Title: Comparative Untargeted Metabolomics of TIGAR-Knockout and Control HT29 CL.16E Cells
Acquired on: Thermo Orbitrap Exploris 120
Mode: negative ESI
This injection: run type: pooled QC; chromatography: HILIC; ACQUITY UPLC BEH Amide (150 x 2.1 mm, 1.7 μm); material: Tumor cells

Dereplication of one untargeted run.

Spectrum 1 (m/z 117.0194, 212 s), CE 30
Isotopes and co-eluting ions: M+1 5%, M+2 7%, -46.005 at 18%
43.0189 2
55.0189 1
71.0137 1
72.0455 3
73.0295 100 C3H5O2- (CO2 lost)
74.0248 4
74.0328 2
98.0248 4
99.0088 10 C4H3O3- (H2O lost)
117.0194 43 C4H5O4- precursor
Best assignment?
Ion formula C4H5O4-; adduct and structure open. Estimated probability 1.00.

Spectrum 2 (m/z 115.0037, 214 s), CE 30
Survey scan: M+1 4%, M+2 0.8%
41.0033 5 C2HO- (C2H2O3 lost)
43.0190 5 C2H3O- (C2O3 lost)
44.9982 3
70.0299 3
71.0139 100 C3H3O2- (CO2 lost)
71.0503 2
72.0171 2
74.0247 1
98.0248 1
115.0038 22 C4H3O4- precursor
Identity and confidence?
Ion formula C4H3O4-; adduct and structure open. Estimated probability 1.00.

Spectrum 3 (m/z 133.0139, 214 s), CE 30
59.0139 100 C2H3O2- (C2H2O3 lost)
66.0099 20
71.0140 42 C3H3O2- (CH2O3 lost)
85.0293 9
87.0451 11
89.0245 10 C3H5O3- (CO2 lost)
103.0037 28 C3H3O4- (CH2O lost)
107.0235 9
107.0364 24
133.0148 11 C4H5O5- precursor
What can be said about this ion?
Ion formula C4H5O5-; adduct and structure open. Estimated probability 1.00.

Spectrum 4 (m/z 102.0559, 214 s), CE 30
40.0193 2
41.9985 2
55.0188 7 C3H3O- (CH5NO lost)
57.0345 60 C3H5O- (CH3NO lost)
58.0298 14 C2H4NO- (C2H4O lost)
58.0377 6
59.0138 100 C2H3O2- (C2H5N lost)
73.0294 48 C3H5O2- (CH3N lost)
74.0249 4
83.0139 2
What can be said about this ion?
Ion C4H8NO2-, likely [M-H]- of C4H9NO2; structure open. Estimated probability 0.98.
Candidates for C4H9NO2 [M-H]-, with the chance of each: 0.45 gamma-Aminobutyric acid, NCCCC(=O)O; 0.55 none of these

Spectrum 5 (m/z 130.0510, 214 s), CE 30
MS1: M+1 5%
41.9985 13 CNO- (C4H8O2 lost)
59.0138 100 C2H3O2- (C3H5NO lost)
71.0138 35 C3H3O2- (C2H5NO lost)
85.0295 18 C4H5O2- (CH3NO lost)
87.0451 85 C4H7O2- (HNCO lost)
88.0404 38 C3H6NO2- (C2H2O lost)
89.0436 27
103.0038 25
113.0242 20 C5H5O3- (NH3 lost)
114.0195 14 C4H4NO3- (CH4 lost)
Annotation?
Ion formula C5H8NO3-; adduct and structure open. Estimated probability 0.97.

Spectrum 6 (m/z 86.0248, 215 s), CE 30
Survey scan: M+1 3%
40.0192 6 C2H2N- (CH2O2 lost)
41.0032 4 C2HO- (CH3NO lost)
41.9985 18 CNO- (C2H4O lost)
43.0189 6 C2H3O- (HNCO lost)
58.0299 3 C2H4NO- (CO lost)
58.9958 11
60.9328 2
67.0300 8
86.0246 100 C3H4NO2- precursor
Annotation?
Ion formula C3H4NO2-; adduct and structure open. Estimated probability 0.98.

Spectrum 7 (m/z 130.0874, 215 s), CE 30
41.9985 15 CNO- (C5H12O lost)
58.0298 8 C2H4NO- (C4H8O lost)
85.0302 4
85.0407 17
86.0247 54 C3H4NO2- (C3H8 lost)
87.0278 5
87.0451 16 C4H7O2- (C2H5N lost)
88.0404 100 C3H6NO2- (C3H6 lost)
128.0354 5
130.0870 8 C6H12NO2- precursor
Best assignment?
Ion formula C6H12NO2-; adduct and structure open. Estimated probability 1.00.

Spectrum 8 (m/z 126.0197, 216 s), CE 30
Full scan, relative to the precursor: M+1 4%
41.0144 1
41.9985 7 CNO- (C4H4O2 lost)
54.0348 1
55.0188 1
70.0299 1
82.0298 100 C4H4NO- (CO2 lost)
83.0331 2
83.0502 1
84.0456 2
126.0197 12 C5H4NO3- precursor
What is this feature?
Ion formula C5H4NO3-; adduct and structure open. Estimated probability 1.00.

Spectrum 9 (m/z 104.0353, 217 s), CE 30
44.9981 7 CHO2- (C2H5NO lost)
57.0345 70
59.0138 100 C2H3O2- (CH3NO lost)
60.0091 42 CH2NO2- (C2H4O lost)
73.0294 47
74.0247 50 C2H4NO2- (CH2O lost)
75.0086 23 C2H3O3- (CH3N lost)
85.0294 30
101.0242 11
104.0351 31 C3H6NO3- precursor
Which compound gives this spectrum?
Ion C3H6NO3-, likely [M-H]- of C3H7NO3; structure open. Estimated probability 0.92.
Candidates for C3H7NO3 [M-H]-, with the chance of each: 0.14 2-nitro-1-propanol, CC(CO)[N+](=O)[O-]; 0.10 SERINE, NC(CO)C(=O)O; 0.03 3-Nitropropanol, O=[N+]([O-])CCCO; 0.03 N,N-bis(hydroxymethyl)formamide, O=CN(CO)CO; 0.70 none of these

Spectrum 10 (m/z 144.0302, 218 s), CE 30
41.9985 75 CNO- (C4H6O3 lost)
58.0298 19 C2H4NO- (C3H2O3 lost)
82.0298 100 C4H4NO- (CH2O3 lost)
99.0086 14 C4H3O3- (CH3NO lost)
100.0767 45
101.0356 27
102.0561 42
126.0196 56 C5H4NO3- (H2O lost)
126.0558 27
144.0312 27 C5H6NO4- precursor
Identity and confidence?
Ion formula C5H6NO4-; adduct and structure open. Estimated probability 0.95.

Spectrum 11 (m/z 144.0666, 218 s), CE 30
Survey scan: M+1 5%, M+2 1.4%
41.9985 71 CNO- (C5H10O2 lost)
58.0298 24 C2H4NO- (C4H6O2 lost)
73.0295 17 C3H5O2- (C3H5NO lost)
82.0298 100 C4H4NO- (C2H6O2 lost)
100.0768 55 C5H10NO- (CO2 lost)
101.0358 19
102.0560 55 C4H8NO2- (C2H2O lost)
126.0197 61
126.0561 35 C6H8NO2- (H2O lost)
144.0664 53 C6H10NO3- precursor
What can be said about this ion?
Ion C6H10NO3-, likely [M-H]- of C6H11NO3; structure open. Estimated probability 1.00.
Candidates for C6H11NO3 [M-H]-, with the chance of each: 0.45 4-acetamidobutanoate, CC(=O)NCCCC(=O)O; 0.55 none of these

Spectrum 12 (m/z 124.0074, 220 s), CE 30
41.9986 61 CNO- (CH6O2S lost)
67.0303 28
79.9574 97
80.9650 19 HO3S- (C2H5N lost)
81.0459 22
94.9808 100 CH3O3S- (CH3N lost)
95.9762 21
124.0069 65 C2H6NO3S- precursor
Best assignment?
Ion formula C2H6NO3S-; adduct and structure open. Estimated probability 1.00.

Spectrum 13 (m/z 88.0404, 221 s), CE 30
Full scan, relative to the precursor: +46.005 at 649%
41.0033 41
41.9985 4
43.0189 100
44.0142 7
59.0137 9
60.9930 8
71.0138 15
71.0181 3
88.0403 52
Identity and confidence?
No confident match or formula.

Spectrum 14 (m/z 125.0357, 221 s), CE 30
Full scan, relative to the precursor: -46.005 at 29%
41.0145 3
41.9985 25 CNO- (C4H5NO lost)
70.0297 2
82.0298 100 C4H4NO- (HNCO lost)
84.0457 5
97.0289 3
125.0357 21 C5H5N2O2- precursor
Identity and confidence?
Ion formula C5H5N2O2-; adduct and structure open. Estimated probability 0.99.

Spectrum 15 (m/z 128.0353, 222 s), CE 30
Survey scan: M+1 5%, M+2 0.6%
41.9986 100 CNO- (C4H6O2 lost)
58.0299 71 C2H4NO- (C3H2O2 lost)
83.0333 43
84.0457 32 C4H6NO- (CO2 lost)
85.0299 29 C4H5O2- (HNCO lost)
85.0489 77
86.0248 73 C3H4NO2- (C2H2O lost)
88.0406 40
112.0407 39
128.0358 49 C5H6NO3- precursor
Best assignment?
Ion formula C5H6NO3-; adduct and structure open. Class: Carboxylic acids and derivatives. Estimated probability 0.98.

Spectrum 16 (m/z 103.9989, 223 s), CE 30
41.9985 18 CNO- (CH2O3 lost)
59.0138 22
60.0091 100 CH2NO2- (CO2 lost)
73.0298 5
74.0246 11
75.0090 4
103.9996 5 C2H2NO4- precursor
What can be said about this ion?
Ion C2H2NO4-, likely [M-H]- of C2H3NO4; structure open. Class: Carboxylic acids and derivatives. Estimated probability 0.97.
Candidates for C2H3NO4 [M-H]-, with the chance of each: 0.11 Nitroacetic acid, O=C(O)C[N+](=O)[O-]; 0.03 carboxycarbamic acid, O=C(O)NC(=O)O; 0.86 none of these

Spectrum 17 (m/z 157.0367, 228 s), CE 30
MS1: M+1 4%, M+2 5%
41.9986 94 CNO- (C3H5N3O2 lost)
71.0251 10 C2H3N2O- (C2H2N2O2 lost)
86.0248 3
97.0044 100 C3HN2O2- (CH4N2O lost)
109.0410 4
113.0609 35
114.0309 97 C3H4N3O2- (HNCO lost)
129.0557 4
140.0103 9 C4H2N3O3- (NH3 lost)
157.0365 14 C4H5N4O3- precursor
Identity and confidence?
[M-H]-, C4H6N4O3, N=C(O)NC1N=C(O)N=C1O, Allantoin [level 2]. (Organoheterocyclic compounds > Azoles)

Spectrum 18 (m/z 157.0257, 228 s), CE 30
41.9986 100 CNO- (C4H5NO3 lost)
58.0299 3
70.0300 4
71.0250 7 C2H3N2O- (C3H2O3 lost)
97.0044 63 C3HN2O2- (C2H4O2 lost)
109.0412 3
113.0609 33
114.0310 69
129.0563 4
140.0111 4
Identity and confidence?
Ion formula C5H5N2O4-; adduct and structure open. Estimated probability 1.00.

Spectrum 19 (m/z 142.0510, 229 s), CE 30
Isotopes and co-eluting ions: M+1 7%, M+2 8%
41.9986 25 CNO- (C5H8O2 lost)
57.0346 15 C3H5O- (C3H3NO2 lost)
73.0296 35 C3H5O2- (C3H3NO lost)
85.0297 35 C4H5O2- (C2H3NO lost)
95.0139 14 C5H3O2- (CH5NO lost)
98.0246 100 C4H4NO2- (C2H4O lost)
99.0451 78 C5H7O2- (HNCO lost)
113.0247 18 C5H5O3- (CH3N lost)
115.9349 28
142.0515 73 C6H8NO3- precursor
Best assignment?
Ion C6H8NO3-, likely [M-H]- of C6H9NO3; structure open. Estimated probability 0.91.
Candidates for C6H9NO3 [M-H]-, with the chance of each: 0.19 (2RS,3SR,4SR.5RS)-2,3 : 4,5-Diepoxyhexanamide, CC1OC1C1OC1C(=N)O; 0.81 none of these

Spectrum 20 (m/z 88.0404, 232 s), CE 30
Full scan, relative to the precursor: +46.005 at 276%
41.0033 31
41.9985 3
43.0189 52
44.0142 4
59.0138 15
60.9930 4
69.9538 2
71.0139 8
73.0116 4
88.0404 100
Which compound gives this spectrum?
No confident match or formula.

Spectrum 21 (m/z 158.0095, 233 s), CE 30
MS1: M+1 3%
41.9986 28 CNO- (C4H4O4 lost)
60.0094 9 CH2NO2- (C4H2O3 lost)
70.0298 11 C3H4NO- (C2O4 lost)
71.0139 100 C3H3O2- (C2HNO3 lost)
72.0094 10 C2H2NO2- (C3H2O3 lost)
86.0249 6 C3H4NO2- (C2O3 lost)
113.0611 27
114.0198 53 C4H4NO3- (CO2 lost)
115.0038 70 C4H3O4- (HNCO lost)
129.0563 9
What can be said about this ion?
Ion C5H4NO5-, likely [M-H]- of C5H5NO5; structure open. Class: Carboxylic acids and derivatives. Estimated probability 0.96.
Candidates for C5H5NO5 [M-H]-, with the chance of each: 0.14 2-(2,5-dioxo-1,3-oxazolidin-4-yl)acetic acid, O=C(O)CC1NC(=O)OC1=O; 0.13 O=C1CC(C(=O)O)NC(=O)O1 (in silico); 0.10 2-isocyanatobutanedioic acid, O=C=NC(CC(=O)O)C(=O)O; 0.05 [(3S)-2,5-dioxooxolan-3-yl]carbamic acid, O=C(O)NC1CC(=O)OC1=O; 0.04 5-amino-1,3-dioxepane-2,4,7-trione, NC1CC(=O)OC(=O)OC1=O; 0.54 none of these

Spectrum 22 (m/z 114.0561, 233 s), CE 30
41.9985 14 CNO- (C4H8O lost)
59.0137 4
68.9957 28
70.0298 10 C3H4NO- (C2H4O lost)
71.0138 100 C3H3O2- (C2H5N lost)
71.0502 20 C4H7O- (HNCO lost)
72.0090 12 C2H2NO2- (C3H6 lost)
85.0295 14 C4H5O2- (CH3N lost)
97.0294 10 C5H5O2- (NH3 lost)
114.0561 100 C5H8NO2- precursor
What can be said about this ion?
Ion formula C5H8NO2-; adduct and structure open. Estimated probability 1.00.

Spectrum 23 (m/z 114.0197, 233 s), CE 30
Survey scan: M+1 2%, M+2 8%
41.9985 28 CNO- (C3H4O2 lost)
68.9958 49
70.0299 11 C3H4NO- (CO2 lost)
71.0138 100 C3H3O2- (HNCO lost)
71.0501 25
72.0091 12 C2H2NO2- (C2H2O lost)
85.0295 16
95.9525 7
97.0294 7
114.0196 26 C4H4NO3- precursor
What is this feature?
Ion formula C4H4NO3-; adduct and structure open. Estimated probability 1.00.

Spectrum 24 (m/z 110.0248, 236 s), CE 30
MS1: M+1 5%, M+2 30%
41.9985 14 CNO- (C4H4O lost)
59.0044 2
66.0098 3
66.0350 100 C4H4N- (CO2 lost)
67.0301 12
67.0382 3
68.0253 2
80.9653 8
82.0299 3
110.0250 46 C5H4NO2- precursor
Identity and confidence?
Ion C5H4NO2-, likely [M-H]- of C5H5NO2; structure open. Estimated probability 0.99.
Candidates for C5H5NO2 [M-H]-, with the chance of each: 0.14 3-methylpyrrole-2,5-dione, CC1=CC(=O)NC1=O; 0.10 Pyrrole-2-carboxylic acid, O=C(O)c1ccc[nH]1; 0.07 2,3-Dihydroxypyridine, Oc1cccnc1O; 0.69 none of these

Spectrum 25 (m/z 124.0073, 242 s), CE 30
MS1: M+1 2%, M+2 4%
64.9703 1
79.9572 16
106.9808 1 C2H3O3S- (NH3 lost)
124.0072 100 C2H6NO3S- precursor
Best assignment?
Ion formula C2H6NO3S-; adduct and structure open. Class: Organic sulfonic acids and derivatives. Estimated probability 1.00.

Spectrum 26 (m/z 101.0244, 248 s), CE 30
41.9985 33
55.0190 33 C3H3O- (CH2O2 lost)
56.9958 70
57.0345 90 C3H5O- (CO2 lost)
58.0298 23
59.9675 19
72.9932 39 C2HO3- (C2H4 lost)
73.0293 54 C3H5O2- (CO lost)
73.0406 62
101.0247 100 C4H5O3- precursor
What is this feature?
Ion formula C4H5O3-; adduct and structure open. Estimated probability 1.00.

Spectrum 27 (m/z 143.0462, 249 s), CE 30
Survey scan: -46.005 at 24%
41.9985 55 CNO- (C4H7NO2 lost)
44.0142 38 CH2NO- (C4H5NO2 lost)
58.0298 20 C2H4NO- (C3H3NO2 lost)
73.0295 19 C3H5O2- (C2H2N2O lost)
84.0091 37 C3H2NO2- (C2H5NO lost)
87.0564 80 C3H7N2O- (C2O2 lost)
97.0409 16 C4H5N2O- (CH2O2 lost)
115.0514 100 C4H7N2O2- (CO lost)
125.0355 28 C5H5N2O2- (H2O lost)
143.0469 38 C5H7N2O3- precursor
Which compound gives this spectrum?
Ion formula C5H7N2O3-; adduct and structure open. Class: Carboxylic acids and derivatives. Estimated probability 1.00.

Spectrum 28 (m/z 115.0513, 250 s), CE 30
41.9985 36 CNO- (C3H7NO lost)
44.0142 26 CH2NO- (C3H5NO lost)
58.0296 17 C2H4NO- (C2H3NO lost)
71.0138 100 C3H3O2- (CH4N2 lost)
71.0502 25
72.0455 12 C3H6NO- (HNCO lost)
87.0564 20 C3H7N2O- (CO lost)
97.0294 26
98.0246 17 C4H4NO2- (NH3 lost)
115.0512 26 C4H7N2O2- precursor
Which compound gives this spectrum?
Ion C4H7N2O2-, likely [M-H]- of C4H8N2O2; structure open. Estimated probability 0.98.
Candidates for C4H8N2O2 [M-H]-, with the chance of each: 0.19 2-hydroxy-5-methylimidazolidin-4-one, CC1NC(O)NC1=O; 0.06 N-(1-formamidoethyl)formamide, CC(NC=O)NC=O; 0.03 N-(2-formamidoethyl)formamide, O=CNCCNC=O; 0.72 none of these

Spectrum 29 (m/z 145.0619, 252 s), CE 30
57.0346 41 C3H5O- (C2H4N2O2 lost)
58.0379 1
66.0098 1
73.0294 5 C3H5O2- (C2H4N2O lost)
74.9642 1
83.0138 2
101.0244 100 C4H5O3- (CH4N2 lost)
102.0277 3
What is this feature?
Ion formula C5H9N2O3-; adduct and structure open. Estimated probability 0.95.

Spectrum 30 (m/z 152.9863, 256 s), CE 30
41.9986 5
71.0139 15 C3H3O2- (H2O3S lost)
74.0248 4
78.9595 4
79.9575 12
80.9651 100 HO3S- (C3H4O2 lost)
110.0257 4
112.0057 4
134.9753 4 C3H3O4S- (H2O lost)
152.9859 81 C3H5O5S- precursor
What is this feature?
Ion C3H5O5S-, likely [M-H]- of C3H6O5S; structure open. Class: Organic sulfonic acids and derivatives. Estimated probability 0.98.
Candidates for C3H6O5S [M-H]-, with the chance of each: 0.46 3-Sulfopropanoic acid, O=C(O)CCS(=O)(=O)O; 0.05 3-hydroxy-2-oxopropane-1-sulfonic acid, O=C(CO)CS(=O)(=O)O; 0.49 none of these
